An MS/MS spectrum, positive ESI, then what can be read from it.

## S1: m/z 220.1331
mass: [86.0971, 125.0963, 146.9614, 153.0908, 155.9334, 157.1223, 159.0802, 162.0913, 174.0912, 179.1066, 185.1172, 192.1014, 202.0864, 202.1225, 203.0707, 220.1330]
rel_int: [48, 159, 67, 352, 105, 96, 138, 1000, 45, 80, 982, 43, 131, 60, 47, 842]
assignment: ["C5H12N+", "C8H13O+", null, "C9H13O2+", null, null, "C11H11O+", "C10H12NO+", "C11H12NO+", "C11H15O2+", null, "C11H14NO2+", null, "C13H16NO+", null, "C13H18NO2+ (precursor)"]
Annotation?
The ion is C13H18NO2+. Estimated probability 0.94. Retention 276 s.

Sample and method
Source given for the study: environmental samples
Preparation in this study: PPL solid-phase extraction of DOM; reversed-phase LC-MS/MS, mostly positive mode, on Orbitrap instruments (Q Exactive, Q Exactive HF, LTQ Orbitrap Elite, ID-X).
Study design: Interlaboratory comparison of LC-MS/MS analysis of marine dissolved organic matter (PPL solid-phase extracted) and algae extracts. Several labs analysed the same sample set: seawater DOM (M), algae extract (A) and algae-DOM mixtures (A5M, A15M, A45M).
Extract: PPL solid-phase extraction
Material: algae extract
Method: laboratory 8
Data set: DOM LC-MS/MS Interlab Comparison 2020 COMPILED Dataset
